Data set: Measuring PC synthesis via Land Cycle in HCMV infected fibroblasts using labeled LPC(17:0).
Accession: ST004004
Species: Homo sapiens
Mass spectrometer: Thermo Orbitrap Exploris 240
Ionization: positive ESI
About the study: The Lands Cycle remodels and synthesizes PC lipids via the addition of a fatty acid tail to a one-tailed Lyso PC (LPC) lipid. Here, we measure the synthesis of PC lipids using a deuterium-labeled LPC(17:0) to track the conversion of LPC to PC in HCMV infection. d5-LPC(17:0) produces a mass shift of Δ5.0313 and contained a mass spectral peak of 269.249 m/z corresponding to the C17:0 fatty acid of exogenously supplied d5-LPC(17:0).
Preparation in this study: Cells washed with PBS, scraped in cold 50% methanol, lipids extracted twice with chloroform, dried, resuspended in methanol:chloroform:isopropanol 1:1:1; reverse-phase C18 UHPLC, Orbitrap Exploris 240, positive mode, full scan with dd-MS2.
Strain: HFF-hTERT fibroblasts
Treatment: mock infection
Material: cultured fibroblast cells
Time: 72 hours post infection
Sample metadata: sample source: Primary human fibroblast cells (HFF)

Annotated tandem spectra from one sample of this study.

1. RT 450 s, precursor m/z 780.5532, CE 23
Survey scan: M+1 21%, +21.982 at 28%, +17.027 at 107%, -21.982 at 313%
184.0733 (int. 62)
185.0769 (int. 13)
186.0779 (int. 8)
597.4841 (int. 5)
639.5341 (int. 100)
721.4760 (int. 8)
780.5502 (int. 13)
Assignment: The ion is C44H79NO8P+. Class: Glycerophospholipids. (p = 1.00).
Assigned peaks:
  184.0733: C5H15NO4P+
  597.4841: C32H70O7P+
  639.5341: C42H71O4+
  780.5502: C44H79NO8P+ (precursor)

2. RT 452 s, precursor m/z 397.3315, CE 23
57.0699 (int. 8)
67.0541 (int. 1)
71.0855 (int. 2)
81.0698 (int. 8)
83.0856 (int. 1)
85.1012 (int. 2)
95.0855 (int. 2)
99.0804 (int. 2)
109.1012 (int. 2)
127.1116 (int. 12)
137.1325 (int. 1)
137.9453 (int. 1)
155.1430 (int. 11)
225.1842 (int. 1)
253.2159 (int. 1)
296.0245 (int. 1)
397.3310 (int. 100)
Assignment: The ion is C24H45O4+. Class: Fatty Acyls. (p = 0.99).
Assigned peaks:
  57.0699: C4H9+
  67.0541: C5H7+
  71.0855: C5H11+
  81.0698: C6H9+
  83.0856: C6H11+
  85.1012: C6H13+
  95.0855: C7H11+
  99.0804: C6H11O+
  109.1012: C8H13+
  127.1116: C8H15O+
  137.1325: C10H17+
  155.1430: C10H19O+
  225.1842: C14H25O2+
  253.2159: C16H29O2+
  397.3310: C24H45O4+ (precursor)

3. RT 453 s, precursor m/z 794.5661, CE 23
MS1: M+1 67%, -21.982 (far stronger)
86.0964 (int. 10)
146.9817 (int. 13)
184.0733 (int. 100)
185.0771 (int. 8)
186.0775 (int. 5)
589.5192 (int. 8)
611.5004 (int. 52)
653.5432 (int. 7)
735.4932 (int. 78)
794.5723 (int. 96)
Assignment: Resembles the [M+Na]+ spectrum of PC 36:1 (m/z 810.5983); the precursor differs by -CH4. Likely C43H82NO8P, observed as [M+Na]+. Treat the relationship as a lead only.
Assigned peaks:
  146.9817: C2H5NaO4P+
  589.5192: C38H69O4+
  735.4932: C40H73NaO8P+
  794.5723: C43H82NNaO8P+ (precursor)

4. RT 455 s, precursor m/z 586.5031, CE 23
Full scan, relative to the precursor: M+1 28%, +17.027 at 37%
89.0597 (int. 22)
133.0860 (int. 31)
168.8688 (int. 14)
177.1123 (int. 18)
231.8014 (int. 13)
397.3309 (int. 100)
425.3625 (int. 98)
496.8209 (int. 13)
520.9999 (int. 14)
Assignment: Tentative composition C34H68NO6+.
Assigned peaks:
  397.3309: C24H45O4+
  425.3625: C26H49O4+

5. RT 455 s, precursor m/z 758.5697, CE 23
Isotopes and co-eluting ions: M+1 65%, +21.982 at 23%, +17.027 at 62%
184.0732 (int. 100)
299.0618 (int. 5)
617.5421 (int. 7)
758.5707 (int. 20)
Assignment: phosphatidylcholine; PC 34:2; C42H80NO8P; [M+H]+.
Assigned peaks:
  184.0732: C5H15NO4P+
  758.5707: C42H81NO8P+ (precursor)

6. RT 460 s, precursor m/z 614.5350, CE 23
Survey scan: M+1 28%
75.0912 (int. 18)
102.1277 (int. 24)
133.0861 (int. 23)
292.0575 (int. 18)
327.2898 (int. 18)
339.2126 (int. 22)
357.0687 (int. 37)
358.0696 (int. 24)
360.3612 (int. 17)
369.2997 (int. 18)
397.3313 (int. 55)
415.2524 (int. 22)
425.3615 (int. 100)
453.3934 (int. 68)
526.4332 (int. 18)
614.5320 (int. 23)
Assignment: The ion is C36H72NO6+. Class: Glycerolipids. (p = 1.00).
Assigned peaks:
  327.2898: C20H39O3+
  369.2997: C22H41O4+
  397.3313: C24H45O4+
  425.3615: C26H49O4+
  453.3934: C28H53O4+
  614.5320: C36H72NO6+ (precursor)

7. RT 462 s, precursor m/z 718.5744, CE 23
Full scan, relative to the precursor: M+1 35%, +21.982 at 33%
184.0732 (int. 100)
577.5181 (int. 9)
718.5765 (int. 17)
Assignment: [M+H]+ of PC O-32:1, C40H80NO7P. (p = 0.95).
Assigned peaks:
  184.0732: C5H15NO4P+
  577.5181: C37H69O4+
  718.5765: C40H81NO7P+ (precursor)

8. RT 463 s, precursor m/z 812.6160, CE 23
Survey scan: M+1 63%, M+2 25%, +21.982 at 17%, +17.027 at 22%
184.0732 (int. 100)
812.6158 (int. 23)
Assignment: phosphatidylcholine; PC 38:3; C46H86NO8P; [M+H]+.
Assigned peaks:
  184.0732: C5H15NO4P+
  812.6158: C46H87NO8P+ (precursor)

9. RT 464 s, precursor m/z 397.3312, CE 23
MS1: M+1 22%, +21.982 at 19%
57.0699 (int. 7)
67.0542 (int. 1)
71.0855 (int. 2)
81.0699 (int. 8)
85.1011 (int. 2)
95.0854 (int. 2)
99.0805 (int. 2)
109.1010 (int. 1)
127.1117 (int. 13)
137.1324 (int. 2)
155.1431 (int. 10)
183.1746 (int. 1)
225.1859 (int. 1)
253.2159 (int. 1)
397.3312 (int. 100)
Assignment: The ion is C24H45O4+. Class: Fatty Acyls. (p = 0.99).
Assigned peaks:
  57.0699: C4H9+
  67.0542: C5H7+
  71.0855: C5H11+
  81.0699: C6H9+
  85.1011: C6H13+
  95.0854: C7H11+
  99.0805: C6H11O+
  109.1010: C8H13+
  127.1117: C8H15O+
  137.1324: C10H17+
  155.1431: C10H19O+
  183.1746: C12H23O+
  253.2159: C16H29O2+
  397.3312: C24H45O4+ (precursor)

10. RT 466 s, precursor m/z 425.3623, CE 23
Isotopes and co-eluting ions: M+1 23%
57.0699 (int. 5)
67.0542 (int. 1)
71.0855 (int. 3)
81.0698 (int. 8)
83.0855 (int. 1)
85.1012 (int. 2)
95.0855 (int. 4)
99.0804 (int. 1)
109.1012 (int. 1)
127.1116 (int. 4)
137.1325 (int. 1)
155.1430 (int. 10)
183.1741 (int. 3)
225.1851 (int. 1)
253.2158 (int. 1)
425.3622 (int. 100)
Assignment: The ion is C26H49O4+. Possibly formed in the source. (p = 1.00).
Assigned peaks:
  57.0699: C4H9+
  67.0542: C5H7+
  71.0855: C5H11+
  81.0698: C6H9+
  83.0855: C6H11+
  85.1012: C6H13+
  95.0855: C7H11+
  99.0804: C6H11O+
  109.1012: C8H13+
  127.1116: C8H15O+
  137.1325: C10H17+
  155.1430: C10H19O+
  183.1741: C12H23O+
  225.1851: C14H25O2+
  253.2158: C16H29O2+
  425.3622: C26H49O4+ (precursor)

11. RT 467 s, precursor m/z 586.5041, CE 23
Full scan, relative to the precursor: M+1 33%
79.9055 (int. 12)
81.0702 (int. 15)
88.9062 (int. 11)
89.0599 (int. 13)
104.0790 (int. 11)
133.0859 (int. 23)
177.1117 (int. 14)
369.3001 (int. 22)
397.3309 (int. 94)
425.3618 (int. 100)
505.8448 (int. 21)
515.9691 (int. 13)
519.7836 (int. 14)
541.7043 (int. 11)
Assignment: Tentative composition C34H68NO6+.
Assigned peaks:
  81.0702: C6H9+
  369.3001: C22H41O4+
  397.3309: C24H45O4+
  425.3618: C26H49O4+

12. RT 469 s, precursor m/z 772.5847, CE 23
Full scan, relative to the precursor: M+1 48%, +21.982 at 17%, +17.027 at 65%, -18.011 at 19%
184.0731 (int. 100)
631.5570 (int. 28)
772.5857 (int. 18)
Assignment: The ion is C43H83NO8P+. Class: Glycerophospholipids. (p = 1.00).
Assigned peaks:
  184.0731: C5H15NO4P+
  772.5857: C43H83NO8P+ (precursor)

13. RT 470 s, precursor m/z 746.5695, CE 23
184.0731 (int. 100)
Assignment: Likely formula C41H80NO8P ([M+H]+, ion C41H81NO8P+). Class: Glycerophospholipids. (p = 0.96).
Assigned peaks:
  184.0731: C5H15NO4P+

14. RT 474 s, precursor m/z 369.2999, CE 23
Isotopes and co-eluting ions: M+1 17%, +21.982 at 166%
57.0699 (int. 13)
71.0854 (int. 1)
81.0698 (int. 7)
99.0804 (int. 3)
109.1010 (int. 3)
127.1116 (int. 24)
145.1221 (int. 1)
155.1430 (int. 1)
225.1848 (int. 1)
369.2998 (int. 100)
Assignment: The ion is C22H41O4+. Class: Fatty Acyls. Possibly formed in the source. (p = 1.00).
Assigned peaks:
  57.0699: C4H9+
  71.0854: C5H11+
  81.0698: C6H9+
  99.0804: C6H11O+
  109.1010: C8H13+
  127.1116: C8H15O+
  145.1221: C8H17O2+
  155.1430: C10H19O+
  225.1848: C14H25O2+
  369.2998: C22H41O4+ (precursor)

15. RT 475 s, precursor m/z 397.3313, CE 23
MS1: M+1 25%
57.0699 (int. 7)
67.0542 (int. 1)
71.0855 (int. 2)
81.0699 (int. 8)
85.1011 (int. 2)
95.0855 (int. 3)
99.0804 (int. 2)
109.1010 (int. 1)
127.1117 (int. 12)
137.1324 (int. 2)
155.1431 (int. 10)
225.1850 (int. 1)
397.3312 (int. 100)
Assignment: The ion is C24H45O4+. Class: Fatty Acyls. Possibly formed in the source. (p = 0.99).
Assigned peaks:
  57.0699: C4H9+
  67.0542: C5H7+
  71.0855: C5H11+
  81.0699: C6H9+
  85.1011: C6H13+
  95.0855: C7H11+
  99.0804: C6H11O+
  109.1010: C8H13+
  127.1117: C8H15O+
  137.1324: C10H17+
  155.1431: C10H19O+
  225.1850: C14H25O2+
  397.3312: C24H45O4+ (precursor)

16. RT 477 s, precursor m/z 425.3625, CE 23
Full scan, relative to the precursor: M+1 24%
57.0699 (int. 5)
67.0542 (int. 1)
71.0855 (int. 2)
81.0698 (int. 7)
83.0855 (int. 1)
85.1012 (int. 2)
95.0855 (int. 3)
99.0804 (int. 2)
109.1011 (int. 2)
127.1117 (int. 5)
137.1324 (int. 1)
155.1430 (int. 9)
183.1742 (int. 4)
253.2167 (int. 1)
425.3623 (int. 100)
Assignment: The ion is C26H49O4+. Possibly formed in the source. (p = 1.00).
Assigned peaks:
  57.0699: C4H9+
  67.0542: C5H7+
  71.0855: C5H11+
  81.0698: C6H9+
  83.0855: C6H11+
  85.1012: C6H13+
  95.0855: C7H11+
  99.0804: C6H11O+
  109.1011: C8H13+
  127.1117: C8H15O+
  137.1324: C10H17+
  155.1430: C10H19O+
  183.1742: C12H23O+
  253.2167: C16H29O2+
  425.3623: C26H49O4+ (precursor)

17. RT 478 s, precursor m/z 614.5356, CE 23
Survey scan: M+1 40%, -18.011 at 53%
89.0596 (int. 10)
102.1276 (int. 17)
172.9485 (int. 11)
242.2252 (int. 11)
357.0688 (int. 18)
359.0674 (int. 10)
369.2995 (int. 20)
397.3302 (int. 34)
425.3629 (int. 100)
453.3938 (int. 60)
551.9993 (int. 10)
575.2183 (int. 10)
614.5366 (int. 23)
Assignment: The ion is C36H72NO6+. Class: Glycerolipids. (p = 1.00).
Assigned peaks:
  369.2995: C22H41O4+
  397.3302: C24H45O4+
  425.3629: C26H49O4+
  453.3938: C28H53O4+
  614.5366: C36H72NO6+ (precursor)

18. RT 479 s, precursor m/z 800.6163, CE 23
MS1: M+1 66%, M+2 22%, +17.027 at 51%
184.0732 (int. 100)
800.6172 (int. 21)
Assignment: Likely formula C45H86NO8P ([M+H]+, ion C45H87NO8P+). Class: Glycerophospholipids. (p = 0.96).
Assigned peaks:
  184.0732: C5H15NO4P+
  800.6172: C45H87NO8P+ (precursor)

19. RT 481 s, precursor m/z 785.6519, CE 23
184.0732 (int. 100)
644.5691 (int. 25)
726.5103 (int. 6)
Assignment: [M+H]+ of SM 40:2;O2, C45H89N2O6P. (p = 0.93).
Assigned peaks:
  184.0732: C5H15NO4P+

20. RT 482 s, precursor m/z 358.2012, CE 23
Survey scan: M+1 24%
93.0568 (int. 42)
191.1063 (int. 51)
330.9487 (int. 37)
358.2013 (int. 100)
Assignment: The ion is C21H28NO4+. (p = 0.98).
Assigned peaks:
  93.0568: C6H7N+•
  191.1063: C12H15O2+
  358.2013: C21H28NO4+ (precursor)

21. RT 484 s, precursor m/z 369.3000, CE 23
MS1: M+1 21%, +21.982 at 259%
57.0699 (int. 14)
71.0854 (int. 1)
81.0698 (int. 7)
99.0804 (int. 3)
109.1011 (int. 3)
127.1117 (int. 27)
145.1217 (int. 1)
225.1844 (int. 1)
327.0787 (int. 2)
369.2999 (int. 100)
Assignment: The ion is C22H41O4+. Class: Fatty Acyls. Possibly formed in the source. (p = 1.00).
Assigned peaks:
  57.0699: C4H9+
  71.0854: C5H11+
  81.0698: C6H9+
  99.0804: C6H11O+
  109.1011: C8H13+
  127.1117: C8H15O+
  145.1217: C8H17O2+
  225.1844: C14H25O2+
  369.2999: C22H41O4+ (precursor)

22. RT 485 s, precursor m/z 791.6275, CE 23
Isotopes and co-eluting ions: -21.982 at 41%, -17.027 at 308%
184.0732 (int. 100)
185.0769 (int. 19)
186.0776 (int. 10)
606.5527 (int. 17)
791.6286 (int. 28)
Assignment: Unassigned.

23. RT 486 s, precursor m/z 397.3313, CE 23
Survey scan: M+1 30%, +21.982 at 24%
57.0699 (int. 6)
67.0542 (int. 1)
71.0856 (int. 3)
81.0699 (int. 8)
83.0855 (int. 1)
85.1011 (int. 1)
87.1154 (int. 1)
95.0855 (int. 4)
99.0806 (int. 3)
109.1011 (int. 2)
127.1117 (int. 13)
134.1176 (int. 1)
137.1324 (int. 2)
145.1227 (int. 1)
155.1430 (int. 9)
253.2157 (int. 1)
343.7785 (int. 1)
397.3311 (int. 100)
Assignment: The ion is C24H45O4+. Class: Fatty Acyls. Possibly formed in the source. (p = 0.99).
Assigned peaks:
  57.0699: C4H9+
  67.0542: C5H7+
  71.0856: C5H11+
  81.0699: C6H9+
  83.0855: C6H11+
  85.1011: C6H13+
  95.0855: C7H11+
  99.0806: C6H11O+
  109.1011: C8H13+
  127.1117: C8H15O+
  137.1324: C10H17+
  145.1227: C8H17O2+
  155.1430: C10H19O+
  253.2157: C16H29O2+
  397.3311: C24H45O4+ (precursor)

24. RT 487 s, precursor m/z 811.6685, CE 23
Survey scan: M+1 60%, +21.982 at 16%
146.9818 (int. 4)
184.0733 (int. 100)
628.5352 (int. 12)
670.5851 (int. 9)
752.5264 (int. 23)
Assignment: [M+H]+ of SM 42:3;O2, C47H91N2O6P. (p = 0.97).
Assigned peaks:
  184.0733: C5H15NO4P+

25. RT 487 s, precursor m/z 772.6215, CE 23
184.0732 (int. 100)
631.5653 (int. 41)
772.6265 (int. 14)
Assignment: [M+H]+ of PC O-36:2, C44H86NO7P. (p = 0.99).
Assigned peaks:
  184.0732: C5H15NO4P+
  631.5653: C41H75O4+
  772.6265: C44H87NO7P+ (precursor)

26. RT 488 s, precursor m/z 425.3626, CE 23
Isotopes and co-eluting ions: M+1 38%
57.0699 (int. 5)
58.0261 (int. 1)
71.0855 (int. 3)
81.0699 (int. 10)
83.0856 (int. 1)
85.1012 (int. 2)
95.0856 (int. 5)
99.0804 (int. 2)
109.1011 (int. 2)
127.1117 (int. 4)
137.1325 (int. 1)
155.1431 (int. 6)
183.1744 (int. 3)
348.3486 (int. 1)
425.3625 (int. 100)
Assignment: The ion is C26H49O4+. Possibly formed in the source. (p = 1.00).
Assigned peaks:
  57.0699: C4H9+
  71.0855: C5H11+
  81.0699: C6H9+
  83.0856: C6H11+
  85.1012: C6H13+
  95.0856: C7H11+
  99.0804: C6H11O+
  109.1011: C8H13+
  127.1117: C8H15O+
  137.1325: C10H17+
  155.1431: C10H19O+
  183.1744: C12H23O+
  425.3625: C26H49O4+ (precursor)

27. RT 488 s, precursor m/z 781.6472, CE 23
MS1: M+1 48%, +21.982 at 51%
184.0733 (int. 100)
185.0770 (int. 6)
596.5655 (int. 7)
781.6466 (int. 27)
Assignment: Unassigned.

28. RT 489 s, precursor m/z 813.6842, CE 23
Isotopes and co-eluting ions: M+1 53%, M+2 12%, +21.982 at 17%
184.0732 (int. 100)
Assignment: Likely formula C47H93N2O6P ([M+H]+, ion C47H94N2O6P+). (p = 0.97).
Assigned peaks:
  184.0732: C5H15NO4P+

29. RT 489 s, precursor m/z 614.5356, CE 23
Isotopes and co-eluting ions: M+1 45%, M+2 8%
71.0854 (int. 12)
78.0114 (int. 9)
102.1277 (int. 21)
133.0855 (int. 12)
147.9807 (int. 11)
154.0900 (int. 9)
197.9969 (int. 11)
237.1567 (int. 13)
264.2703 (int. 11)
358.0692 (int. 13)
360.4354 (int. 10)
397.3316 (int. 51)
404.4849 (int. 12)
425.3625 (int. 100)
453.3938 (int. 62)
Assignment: The ion is C36H72NO6+. (p = 1.00).
Assigned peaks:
  71.0854: C5H11+
  397.3316: C24H45O4+
  425.3625: C26H49O4+
  453.3938: C28H53O4+
